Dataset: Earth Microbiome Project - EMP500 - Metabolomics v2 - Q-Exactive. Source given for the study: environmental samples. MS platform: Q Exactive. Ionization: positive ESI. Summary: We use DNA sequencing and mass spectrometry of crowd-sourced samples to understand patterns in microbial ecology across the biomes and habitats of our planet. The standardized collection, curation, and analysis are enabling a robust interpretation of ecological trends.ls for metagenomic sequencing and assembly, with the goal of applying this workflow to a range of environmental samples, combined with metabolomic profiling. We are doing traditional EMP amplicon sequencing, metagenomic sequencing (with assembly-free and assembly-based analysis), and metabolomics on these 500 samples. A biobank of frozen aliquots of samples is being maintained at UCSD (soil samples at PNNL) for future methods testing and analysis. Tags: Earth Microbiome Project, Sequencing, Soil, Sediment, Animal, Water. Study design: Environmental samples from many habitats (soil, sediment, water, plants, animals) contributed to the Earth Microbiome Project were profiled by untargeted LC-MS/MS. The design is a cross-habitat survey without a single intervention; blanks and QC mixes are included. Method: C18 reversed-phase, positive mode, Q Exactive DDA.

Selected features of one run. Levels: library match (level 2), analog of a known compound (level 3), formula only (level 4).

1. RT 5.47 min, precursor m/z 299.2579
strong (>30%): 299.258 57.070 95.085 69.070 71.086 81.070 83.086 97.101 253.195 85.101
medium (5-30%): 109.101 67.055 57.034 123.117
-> Ion formula C18H35O3+; adduct and structure open. Class: Fatty Acyls. Confidence 1.00.
Peak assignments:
- m/z 57.034 C3H5O+
- m/z 57.070 C4H9+
- m/z 67.055 C5H7+
- m/z 69.070 C5H9+
- m/z 71.086 C5H11+
- m/z 81.070 C6H9+
- m/z 83.086 C6H11+
- m/z 85.101 C6H13+
- m/z 95.085 C7H11+
- m/z 97.101 C7H13+
- m/z 109.101 C8H13+ (loss of C10H22O3)
- m/z 123.117 C9H15+ (loss of C9H20O3)
- m/z 299.258 C18H35O3+ (precursor)

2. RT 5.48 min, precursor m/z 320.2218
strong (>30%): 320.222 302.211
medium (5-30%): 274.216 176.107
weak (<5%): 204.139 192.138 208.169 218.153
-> Ion C19H30NO3+, likely [M+H]+ of C19H29NO3; structure open. Confidence 0.81.
Peak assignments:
- m/z 176.107 C11H14NO+ (loss of C8H16O2)
- m/z 274.216 C18H28NO+ (loss of CH2O2)
- m/z 302.211 C19H28NO2+ (loss of H2O)
- m/z 320.222 C19H30NO3+ (precursor)

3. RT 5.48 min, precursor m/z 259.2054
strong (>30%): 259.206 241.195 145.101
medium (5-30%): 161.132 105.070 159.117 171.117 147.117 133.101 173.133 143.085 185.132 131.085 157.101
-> Ion formula C18H27O+; adduct and structure open. Class: Fatty Acyls. Confidence 1.00.
Peak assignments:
- m/z 105.070 C8H9+ (loss of C10H18O)
- m/z 131.085 C10H11+ (loss of C8H16O)
- m/z 133.101 C10H13+ (loss of C8H14O)
- m/z 143.085 C11H11+ (loss of C7H16O)
- m/z 145.101 C11H13+ (loss of C7H14O)
- m/z 147.117 C11H15+ (loss of C7H12O)
- m/z 157.101 C12H13+ (loss of C6H14O)
- m/z 159.117 C12H15+ (loss of C6H12O)
- m/z 161.132 C12H17+ (loss of C6H10O)
- m/z 171.117 C13H15+ (loss of C5H12O)
- m/z 173.133 C13H17+ (loss of C5H10O)
- m/z 185.132 C14H17+ (loss of C4H10O)
- m/z 241.195 C18H25+ (loss of H2O)
- m/z 259.206 C18H27O+ (precursor)

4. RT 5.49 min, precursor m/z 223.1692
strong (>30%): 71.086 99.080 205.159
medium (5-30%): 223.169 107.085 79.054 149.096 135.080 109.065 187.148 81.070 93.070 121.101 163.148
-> Ion formula C14H23O2+; adduct and structure open. Confidence 0.99.
Peak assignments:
- m/z 71.086 C5H11+ (loss of C9H12O2)
- m/z 79.054 C6H7+ (loss of C8H16O2)
- m/z 81.070 C6H9+ (loss of C8H14O2)
- m/z 93.070 C7H9+ (loss of C7H14O2)
- m/z 99.080 C6H11O+ (loss of C8H12O)
- m/z 107.085 C8H11+ (loss of C6H12O2)
- m/z 109.065 C7H9O+ (loss of C7H14O)
- m/z 135.080 C9H11O+ (loss of C5H12O)
- m/z 149.096 C10H13O+ (loss of C4H10O)
- m/z 163.148 C12H19+ (loss of C2H4O2)
- m/z 187.148 C14H19+ (loss of 2 H2O)
- m/z 205.159 C14H21O+ (loss of H2O)
- m/z 223.169 C14H23O2+ (precursor)

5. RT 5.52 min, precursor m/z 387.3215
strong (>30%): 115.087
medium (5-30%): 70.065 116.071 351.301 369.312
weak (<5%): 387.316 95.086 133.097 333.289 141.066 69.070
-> Level 3: C21H42N2O4 | [M+H]+ | 3-hydroxyhexadecanoyl ornithine or isomer | CCCCCCCCCCCCCC(O)CC(=O)NC(CCCN)C(=O)O Ambiguous: (3-hydroxypentadecanoyl)lysine fits too.
Peak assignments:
- m/z 69.070 C5H9+
- m/z 70.065 C4H8N+
- m/z 115.087 C5H11N2O+
- m/z 116.071 C5H10NO2+
- m/z 133.097 C5H13N2O2+
- m/z 351.301 C21H39N2O2+ (loss of 2 H2O)
- m/z 369.312 C21H41N2O3+ (loss of H2O)

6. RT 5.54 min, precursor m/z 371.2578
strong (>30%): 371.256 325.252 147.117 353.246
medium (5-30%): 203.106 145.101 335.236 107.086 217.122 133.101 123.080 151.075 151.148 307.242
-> Ion formula C24H35O3+; adduct and structure open. Class: Steroids and steroid derivatives. Confidence 1.00.
Peak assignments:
- m/z 107.086 C8H11+
- m/z 123.080 C8H11O+
- m/z 133.101 C10H13+
- m/z 145.101 C11H13+
- m/z 147.117 C11H15+
- m/z 151.075 C9H11O2+
- m/z 151.148 C11H19+
- m/z 203.106 C13H15O2+ (loss of C11H20O)
- m/z 217.122 C14H17O2+ (loss of C10H18O)
- m/z 307.242 C23H31+ (loss of CH2O2 + H2O)
- m/z 325.252 C23H33O+ (loss of CH2O2)
- m/z 371.256 C24H35O3+ (precursor)

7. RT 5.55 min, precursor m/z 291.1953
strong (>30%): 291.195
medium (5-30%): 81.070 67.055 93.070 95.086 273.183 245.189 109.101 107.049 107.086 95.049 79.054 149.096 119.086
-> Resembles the [M+H]+ spectrum of FA 18:4 (m/z 277.2162); the precursor differs by +O -H2. That gives C18H26O3 ([M+H]+). Treat the relationship as a lead only.
Peak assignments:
- m/z 67.055 C5H7+
- m/z 79.054 C6H7+
- m/z 81.070 C6H9+
- m/z 93.070 C7H9+ (loss of C11H18O3)
- m/z 95.049 C6H7O+ (loss of C12H20O2)
- m/z 95.086 C7H11+ (loss of C11H16O3)
- m/z 107.049 C7H7O+ (loss of C11H20O2)
- m/z 107.086 C8H11+ (loss of C10H16O3)
- m/z 109.101 C8H13+ (loss of C10H14O3)
- m/z 119.086 C9H11+ (loss of C9H16O3)
- m/z 149.096 C10H13O+ (loss of C8H14O2)
- m/z 291.195 C18H27O3+ (precursor)

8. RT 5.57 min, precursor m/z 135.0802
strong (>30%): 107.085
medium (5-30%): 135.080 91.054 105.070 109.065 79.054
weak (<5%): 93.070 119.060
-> Ion formula C9H11O+; adduct and structure open. Class: Benzene and substituted derivatives. Confidence 1.00.
Peak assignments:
- m/z 79.054 C6H7+ (loss of C3H4O)
- m/z 91.054 C7H7+ (loss of C2H4O)
- m/z 105.070 C8H9+ (loss of CH2O)
- m/z 107.085 C8H11+ (loss of CO)
- m/z 109.065 C7H9O+ (loss of C2H2)
- m/z 135.080 C9H11O+ (precursor)

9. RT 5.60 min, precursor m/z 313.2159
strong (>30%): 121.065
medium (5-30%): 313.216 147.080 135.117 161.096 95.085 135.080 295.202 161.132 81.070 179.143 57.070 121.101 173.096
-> Ion C21H29O2+, likely [M+H]+ of C21H28O2; structure open. Confidence 0.88.
Ranked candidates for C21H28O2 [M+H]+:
- Delta(1)-progesterone, CC(=O)C1CCC2C3CCC4=CC(=O)C=CC4(C)C3CCC12C 0.48
- CCCC12CCC3C(CCC4=CC(=O)C=CC43C)C1CCC2=O 0.05
- 18-hydroxypregna-1,4,20-trien-3-one, C=CC1CCC2C3CCC4=CC(=O)C=CC4(C)C3CCC12CO 0.05
- none of these 0.42
Peak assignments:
- m/z 57.070 C4H9+
- m/z 81.070 C6H9+
- m/z 95.085 C7H11+
- m/z 121.065 C8H9O+ (loss of C13H20O)
- m/z 135.080 C9H11O+ (loss of C12H18O)
- m/z 135.117 C10H15+ (loss of C11H14O2)
- m/z 147.080 C10H11O+ (loss of C11H18O)
- m/z 161.096 C11H13O+ (loss of C10H16O)
- m/z 161.132 C12H17+ (loss of C9H12O2)
- m/z 173.096 C12H13O+ (loss of C9H16O)
- m/z 179.143 C12H19O+ (loss of C9H10O)
- m/z 313.216 C21H29O2+ (precursor)

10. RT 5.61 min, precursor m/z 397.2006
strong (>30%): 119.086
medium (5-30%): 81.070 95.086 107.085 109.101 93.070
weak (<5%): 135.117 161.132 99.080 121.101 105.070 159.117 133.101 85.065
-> Ion formula C24H29O5+; adduct and structure open. Confidence 0.94.
Peak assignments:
- m/z 81.070 C6H9+
- m/z 93.070 C7H9+
- m/z 95.086 C7H11+
- m/z 99.080 C6H11O+
- m/z 107.085 C8H11+
- m/z 109.101 C8H13+
- m/z 119.086 C9H11+
- m/z 135.117 C10H15+
- m/z 161.132 C12H17+

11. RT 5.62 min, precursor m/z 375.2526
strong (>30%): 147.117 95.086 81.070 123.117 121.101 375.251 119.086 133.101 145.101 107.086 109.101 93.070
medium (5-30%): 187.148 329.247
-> Ion C23H35O4+, likely [M+H]+ of C23H34O4; structure open. Confidence 0.70.
Ranked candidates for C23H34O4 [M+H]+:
- Tuberostemonine A, CCC1C2CCCCC3C(C4CC(C)C(=O)O4)CC(C32)C2C(C)C(=O)OC12 0.30
- Calcitroate, C=C1C(=CC=C2CCCC3(C)C2CCC3C(C)CC(=O)O)CC(O)CC1O 0.12
- CC(=O)OC1C2(CC2)C2CCC3C4(C)CCCC(C)(C(=O)O)C4CCC31C2 0.08
- CC(C)C1=CC23CCC4C(C)(C(=O)O)CCCC4(C)C2CC1C(C(=O)O)C3 0.06
- Rostafuroxin, CC12CCC(O)CC1CCC1C2CCC2(C)C(O)(c3ccoc3)CCC12O 0.05
- none of these 0.39
Peak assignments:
- m/z 81.070 C6H9+
- m/z 93.070 C7H9+
- m/z 95.086 C7H11+
- m/z 107.086 C8H11+
- m/z 109.101 C8H13+
- m/z 119.086 C9H11+
- m/z 123.117 C9H15+
- m/z 133.101 C10H13+
- m/z 145.101 C11H13+
- m/z 147.117 C11H15+
- m/z 187.148 C14H19+ (loss of C9H16O4)
- m/z 329.247 C22H33O2+ (loss of CH2O2)
- m/z 375.251 C23H35O4+ (precursor)

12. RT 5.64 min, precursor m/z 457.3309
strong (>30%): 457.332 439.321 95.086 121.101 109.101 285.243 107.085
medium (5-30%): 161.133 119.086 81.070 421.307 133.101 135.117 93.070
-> Ion formula C29H45O4+; adduct and structure open. Confidence 0.98.
Peak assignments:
- m/z 81.070 C6H9+
- m/z 93.070 C7H9+
- m/z 95.086 C7H11+
- m/z 107.085 C8H11+
- m/z 109.101 C8H13+
- m/z 119.086 C9H11+
- m/z 133.101 C10H13+
- m/z 135.117 C10H15+
- m/z 161.133 C12H17+
- m/z 285.243 C17H33O3+ (loss of C12H12O)
- m/z 439.321 C29H43O3+ (loss of H2O)
- m/z 457.332 C29H45O4+ (precursor)

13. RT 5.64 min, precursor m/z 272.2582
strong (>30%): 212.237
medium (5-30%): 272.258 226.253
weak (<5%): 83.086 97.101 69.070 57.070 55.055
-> Ion C16H34NO2+, likely [M+H]+ of C16H33NO2; structure open. Class: Carboxylic acids and derivatives. Confidence 0.95.
Peak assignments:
- m/z 69.070 C5H9+
- m/z 83.086 C6H11+ (loss of C10H23NO2)
- m/z 97.101 C7H13+ (loss of C9H21NO2)
- m/z 212.237 C14H30N+ (loss of C2H4O2)
- m/z 226.253 C15H32N+ (loss of CH2O2)
- m/z 272.258 C16H34NO2+ (precursor)

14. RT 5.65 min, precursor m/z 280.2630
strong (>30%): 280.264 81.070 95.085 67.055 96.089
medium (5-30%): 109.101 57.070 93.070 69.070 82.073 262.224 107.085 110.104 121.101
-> Ion formula C18H34NO+; adduct and structure open. Confidence 0.95.
Peak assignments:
- m/z 57.070 C4H9+
- m/z 67.055 C5H7+
- m/z 69.070 C5H9+
- m/z 81.070 C6H9+ (loss of C12H25NO)
- m/z 93.070 C7H9+ (loss of C11H25NO)
- m/z 95.085 C7H11+ (loss of C11H23NO)
- m/z 107.085 C8H11+ (loss of C10H23NO)
- m/z 109.101 C8H13+ (loss of C10H21NO)
- m/z 280.264 C18H34NO+ (precursor)

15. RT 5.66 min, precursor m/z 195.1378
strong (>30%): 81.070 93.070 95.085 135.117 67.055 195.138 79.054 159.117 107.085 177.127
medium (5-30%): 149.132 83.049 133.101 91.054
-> Ion formula C12H19O2+; adduct and structure open. Confidence 1.00.
Peak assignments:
- m/z 67.055 C5H7+ (loss of C7H12O2)
- m/z 79.054 C6H7+ (loss of C6H12O2)
- m/z 81.070 C6H9+ (loss of C6H10O2)
- m/z 83.049 C5H7O+ (loss of C7H12O)
- m/z 91.054 C7H7+ (loss of C5H12O2)
- m/z 93.070 C7H9+ (loss of C5H10O2)
- m/z 95.085 C7H11+ (loss of C5H8O2)
- m/z 107.085 C8H11+ (loss of C4H8O2)
- m/z 133.101 C10H13+ (loss of C2H6O2)
- m/z 135.117 C10H15+ (loss of C2H4O2)
- m/z 149.132 C11H17+ (loss of CH2O2)
- m/z 159.117 C12H15+ (loss of 2 H2O)
- m/z 177.127 C12H17O+ (loss of H2O)
- m/z 195.138 C12H19O2+ (precursor)

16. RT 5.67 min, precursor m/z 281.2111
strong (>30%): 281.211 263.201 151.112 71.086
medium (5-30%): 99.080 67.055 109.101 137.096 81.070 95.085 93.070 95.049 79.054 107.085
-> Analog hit: FA 18:2;O3 | [M+H-2H2O]+ | delta -12.0000 | -C. That gives C17H29O3+. The scaffold is a hypothesis.
Peak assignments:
- m/z 67.055 C5H7+
- m/z 71.086 C5H11+
- m/z 79.054 C6H7+
- m/z 81.070 C6H9+
- m/z 93.070 C7H9+ (loss of C10H20O3)
- m/z 95.049 C6H7O+ (loss of C11H22O2)
- m/z 95.085 C7H11+ (loss of C10H18O3)
- m/z 107.085 C8H11+ (loss of C9H18O3)
- m/z 109.101 C8H13+ (loss of C9H16O3)
- m/z 137.096 C9H13O+ (loss of C8H16O2)
- m/z 151.112 C10H15O+ (loss of C7H14O2)
- m/z 263.201 C17H27O2+ (loss of H2O)
- m/z 281.211 C17H29O3+ (precursor)

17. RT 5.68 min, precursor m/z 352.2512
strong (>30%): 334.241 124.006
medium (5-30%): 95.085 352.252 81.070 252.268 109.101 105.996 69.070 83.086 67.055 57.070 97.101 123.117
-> Ion C17H38NO4S+, likely [M+H]+ of C17H37NO4S; structure open. Class: Organic sulfonic acids and derivatives. Confidence 0.98.
Ranked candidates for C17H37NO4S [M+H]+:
- Capnine, CC(C)CCCCCCCCCCCC(O)C(N)CS(=O)(=O)O 0.30
- CCCCCCCCCCCCCCC(O)C(N)CS(=O)(=O)O (in silico) 0.08
- none of these 0.62
Peak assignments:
- m/z 57.070 C4H9+
- m/z 67.055 C5H7+
- m/z 69.070 C5H9+
- m/z 81.070 C6H9+
- m/z 83.086 C6H11+
- m/z 95.085 C7H11+
- m/z 97.101 C7H13+
- m/z 105.996 C2H4NO2S+
- m/z 109.101 C8H13+
- m/z 123.117 C9H15+
- m/z 124.006 C2H6NO3S+
- m/z 252.268 C17H34N+ (loss of H4O4S)
- m/z 334.241 C17H36NO3S+ (loss of H2O)
- m/z 352.252 C17H38NO4S+ (precursor)

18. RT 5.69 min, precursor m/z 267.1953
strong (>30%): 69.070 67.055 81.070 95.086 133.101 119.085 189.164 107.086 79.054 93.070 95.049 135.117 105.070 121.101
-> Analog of FA 18:3;O; mass difference -28.0313, -C2H4. Ion C16H27O3+, neutral C16H26O3. Treat the relationship as a lead only.
Peak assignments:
- m/z 67.055 C5H7+
- m/z 69.070 C5H9+ (loss of C11H18O3)
- m/z 79.054 C6H7+ (loss of C10H20O3)
- m/z 81.070 C6H9+ (loss of C10H18O3)
- m/z 93.070 C7H9+ (loss of C9H18O3)
- m/z 95.049 C6H7O+ (loss of C10H20O2)
- m/z 95.086 C7H11+ (loss of C9H16O3)
- m/z 105.070 C8H9+ (loss of C8H18O3)
- m/z 107.086 C8H11+ (loss of C8H16O3)
- m/z 119.085 C9H11+ (loss of C7H16O3)
- m/z 133.101 C10H13+ (loss of C6H14O3)
- m/z 135.117 C10H15+ (loss of C6H12O3)

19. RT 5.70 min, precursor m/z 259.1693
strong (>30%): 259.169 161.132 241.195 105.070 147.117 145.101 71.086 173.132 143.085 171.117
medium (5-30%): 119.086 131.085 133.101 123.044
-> Ion formula C17H23O2+; adduct and structure open. Confidence 1.00.
Peak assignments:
- m/z 71.086 C5H11+ (loss of C12H12O2)
- m/z 105.070 C8H9+ (loss of C9H14O2)
- m/z 119.086 C9H11+ (loss of C8H12O2)
- m/z 123.044 C7H7O2+ (loss of C10H16)
- m/z 131.085 C10H11+ (loss of C7H12O2)
- m/z 133.101 C10H13+ (loss of C7H10O2)
- m/z 143.085 C11H11+ (loss of C6H12O2)
- m/z 145.101 C11H13+ (loss of C6H10O2)
- m/z 147.117 C11H15+ (loss of C6H8O2)
- m/z 161.132 C12H17+ (loss of C5H6O2)
- m/z 171.117 C13H15+ (loss of C4H8O2)
- m/z 173.132 C13H17+ (loss of C4H6O2)
- m/z 259.169 C17H23O2+ (precursor)

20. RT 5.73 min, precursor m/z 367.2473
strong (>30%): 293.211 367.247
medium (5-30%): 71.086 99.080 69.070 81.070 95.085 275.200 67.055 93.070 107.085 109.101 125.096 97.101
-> Ion formula C21H35O5+; adduct and structure open. Confidence 0.96.
Peak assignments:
- m/z 67.055 C5H7+
- m/z 69.070 C5H9+
- m/z 71.086 C5H11+
- m/z 81.070 C6H9+
- m/z 93.070 C7H9+
- m/z 95.085 C7H11+
- m/z 97.101 C7H13+
- m/z 99.080 C6H11O+
- m/z 107.085 C8H11+
- m/z 109.101 C8H13+
- m/z 125.096 C8H13O+
- m/z 275.200 C18H27O2+ (loss of C3H8O3)
- m/z 293.211 C18H29O3+ (loss of C3H6O2)
- m/z 367.247 C21H35O5+ (precursor)

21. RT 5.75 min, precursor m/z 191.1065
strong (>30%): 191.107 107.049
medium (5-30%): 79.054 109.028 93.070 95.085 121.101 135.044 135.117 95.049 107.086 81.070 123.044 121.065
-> Ion formula C12H15O2+; adduct and structure open. Confidence 0.99.
Peak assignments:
- m/z 79.054 C6H7+ (loss of C6H8O2)
- m/z 81.070 C6H9+ (loss of C6H6O2)
- m/z 93.070 C7H9+ (loss of C5H6O2)
- m/z 95.049 C6H7O+ (loss of C6H8O)
- m/z 95.085 C7H11+ (loss of C5H4O2)
- m/z 107.049 C7H7O+ (loss of C5H8O)
- m/z 107.086 C8H11+ (loss of C4H4O2)
- m/z 109.028 C6H5O2+ (loss of C6H10)
- m/z 121.065 C8H9O+ (loss of C4H6O)
- m/z 123.044 C7H7O2+ (loss of C5H8)
- m/z 135.044 C8H7O2+ (loss of C4H8)
- m/z 135.117 C10H15+ (loss of C2O2)
- m/z 191.107 C12H15O2+ (precursor)

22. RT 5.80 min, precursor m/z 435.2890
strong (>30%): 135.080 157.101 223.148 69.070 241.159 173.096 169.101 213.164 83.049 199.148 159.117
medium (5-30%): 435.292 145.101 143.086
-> Best ion formula, uncertain: C29H39O3+. Confidence 0.70.
Peak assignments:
- m/z 69.070 C5H9+
- m/z 83.049 C5H7O+
- m/z 135.080 C9H11O+
- m/z 143.086 C11H11+
- m/z 145.101 C11H13+
- m/z 157.101 C12H13+
- m/z 159.117 C12H15+
- m/z 169.101 C13H13+
- m/z 173.096 C12H13O+
- m/z 199.148 C15H19+
- m/z 213.164 C16H21+
- m/z 223.148 C17H19+
- m/z 241.159 C17H21O+ (loss of C12H18O2)
- m/z 435.292 C29H39O3+ (precursor)

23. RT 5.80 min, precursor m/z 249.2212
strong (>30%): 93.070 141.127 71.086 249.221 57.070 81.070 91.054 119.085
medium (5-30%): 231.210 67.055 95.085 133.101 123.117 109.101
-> Ion formula C17H29O+; adduct and structure open. Confidence 0.99.
Peak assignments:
- m/z 57.070 C4H9+ (loss of C13H20O)
- m/z 67.055 C5H7+ (loss of C12H22O)
- m/z 71.086 C5H11+ (loss of C12H18O)
- m/z 81.070 C6H9+ (loss of C11H20O)
- m/z 91.054 C7H7+ (loss of C10H22O)
- m/z 93.070 C7H9+ (loss of C10H20O)
- m/z 95.085 C7H11+ (loss of C10H18O)
- m/z 109.101 C8H13+ (loss of C9H16O)
- m/z 119.085 C9H11+ (loss of C8H18O)
- m/z 123.117 C9H15+ (loss of C8H14O)
- m/z 133.101 C10H13+ (loss of C7H16O)
- m/z 141.127 C9H17O+ (loss of C8H12)
- m/z 231.210 C17H27+ (loss of H2O)
- m/z 249.221 C17H29O+ (precursor)

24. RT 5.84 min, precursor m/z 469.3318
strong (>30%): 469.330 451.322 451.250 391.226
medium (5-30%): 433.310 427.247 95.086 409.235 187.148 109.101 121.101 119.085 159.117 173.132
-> Ion formula C30H45O4+; adduct and structure open. Confidence 0.98.
Peak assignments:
- m/z 95.086 C7H11+
- m/z 109.101 C8H13+
- m/z 119.085 C9H11+
- m/z 159.117 C12H15+
- m/z 173.132 C13H17+
- m/z 187.148 C14H19+
- m/z 433.310 C30H41O2+ (loss of 2 H2O)
- m/z 451.322 C30H43O3+ (loss of H2O)
- m/z 469.330 C30H45O4+ (precursor)

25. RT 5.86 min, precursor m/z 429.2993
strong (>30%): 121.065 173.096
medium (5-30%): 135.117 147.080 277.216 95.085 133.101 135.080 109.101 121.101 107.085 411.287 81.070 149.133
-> Ion formula C27H41O4+; adduct and structure open. Class: Steroids and steroid derivatives. Confidence 1.00.
Peak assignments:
- m/z 81.070 C6H9+
- m/z 95.085 C7H11+
- m/z 107.085 C8H11+
- m/z 109.101 C8H13+
- m/z 121.065 C8H9O+
- m/z 133.101 C10H13+
- m/z 135.080 C9H11O+
- m/z 135.117 C10H15+
- m/z 147.080 C10H11O+
- m/z 149.133 C11H17+
- m/z 173.096 C12H13O+
- m/z 277.216 C18H29O2+ (loss of C9H12O2)

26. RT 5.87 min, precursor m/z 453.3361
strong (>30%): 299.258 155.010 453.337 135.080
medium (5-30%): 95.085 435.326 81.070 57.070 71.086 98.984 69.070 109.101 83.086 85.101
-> Ion formula C30H45O3+; adduct and structure open. Confidence 0.93.
Ranked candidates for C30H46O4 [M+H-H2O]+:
- enoxolone, CC1(C(=O)O)CCC2(C)CCC3(C)C(=CC(=O)C4C5(C)CCC(O)C(C)(C)C5CCC43C)C2C1 0.11
- none of these 0.89
Peak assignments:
- m/z 57.070 C4H9+
- m/z 69.070 C5H9+
- m/z 71.086 C5H11+
- m/z 81.070 C6H9+
- m/z 83.086 C6H11+
- m/z 85.101 C6H13+
- m/z 95.085 C7H11+
- m/z 109.101 C8H13+
- m/z 135.080 C9H11O+
- m/z 299.258 C18H35O3+ (loss of C12H10)
- m/z 435.326 C30H43O2+ (loss of H2O)
- m/z 453.337 C30H45O3+ (precursor)

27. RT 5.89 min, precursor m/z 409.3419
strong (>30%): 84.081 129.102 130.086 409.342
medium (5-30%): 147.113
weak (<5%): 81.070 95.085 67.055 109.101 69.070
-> FA 18:2 amide of lysine, C24H44N2O3, [M+H]+ (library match). Belongs to N-acyl amide.
Peak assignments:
- m/z 67.055 C5H7+
- m/z 69.070 C5H9+
- m/z 81.070 C6H9+
- m/z 84.081 C5H10N+
- m/z 95.085 C7H11+
- m/z 109.101 C8H13+
- m/z 129.102 C6H13N2O+
- m/z 130.086 C6H12NO2+
- m/z 147.113 C6H15N2O2+
- m/z 409.342 C24H45N2O3+ (precursor)

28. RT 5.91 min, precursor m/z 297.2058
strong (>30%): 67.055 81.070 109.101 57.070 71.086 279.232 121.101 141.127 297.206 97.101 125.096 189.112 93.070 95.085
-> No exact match. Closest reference: FA 18:3;O ([M+H]+ 295.2268), shifted by +1.9793 (+O -CH2). Likely C17H28O4, observed as [M+H]+. The formula is firmer than the structure.
Peak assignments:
- m/z 57.070 C4H9+
- m/z 67.055 C5H7+
- m/z 71.086 C5H11+
- m/z 81.070 C6H9+
- m/z 93.070 C7H9+
- m/z 95.085 C7H11+
- m/z 97.101 C7H13+
- m/z 109.101 C8H13+ (loss of C9H16O4)
- m/z 125.096 C8H13O+ (loss of C9H16O3)
- m/z 297.206 C17H29O4+ (precursor)

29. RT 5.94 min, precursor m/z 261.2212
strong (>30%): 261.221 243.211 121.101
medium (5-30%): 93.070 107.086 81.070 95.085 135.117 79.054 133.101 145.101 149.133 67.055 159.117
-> Ion formula C18H29O+; adduct and structure open. Class: Fatty Acyls. Confidence 1.00.
Peak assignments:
- m/z 67.055 C5H7+ (loss of C13H22O)
- m/z 79.054 C6H7+ (loss of C12H22O)
- m/z 81.070 C6H9+ (loss of C12H20O)
- m/z 93.070 C7H9+ (loss of C11H20O)
- m/z 95.085 C7H11+ (loss of C11H18O)
- m/z 107.086 C8H11+ (loss of C10H18O)
- m/z 133.101 C10H13+ (loss of C8H16O)
- m/z 135.117 C10H15+ (loss of C8H14O)
- m/z 145.101 C11H13+ (loss of C7H16O)
- m/z 149.133 C11H17+ (loss of C7H12O)
- m/z 159.117 C12H15+ (loss of C6H14O)
- m/z 243.211 C18H27+ (loss of H2O)
- m/z 261.221 C18H29O+ (precursor)

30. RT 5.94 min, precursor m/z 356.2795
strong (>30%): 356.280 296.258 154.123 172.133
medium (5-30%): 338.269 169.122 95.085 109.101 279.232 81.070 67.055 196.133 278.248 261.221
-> Ion formula C20H38NO4+; adduct and structure open. Confidence 0.99.
Peak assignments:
- m/z 67.055 C5H7+
- m/z 81.070 C6H9+
- m/z 95.085 C7H11+
- m/z 109.101 C8H13+
- m/z 154.123 C9H16NO+
- m/z 169.122 C10H17O2+ (loss of C10H21NO2)
- m/z 172.133 C9H18NO2+ (loss of C11H20O2)
- m/z 196.133 C11H18NO2+ (loss of C9H20O2)
- m/z 261.221 C18H29O+ (loss of C2H9NO3)
- m/z 278.248 C18H32NO+ (loss of C2H6O3)
- m/z 279.232 C18H31O2+ (loss of C2H7NO2)
- m/z 296.258 C18H34NO2+ (loss of C2H4O2)
- m/z 338.269 C20H36NO3+ (loss of H2O)
- m/z 356.280 C20H38NO4+ (precursor)
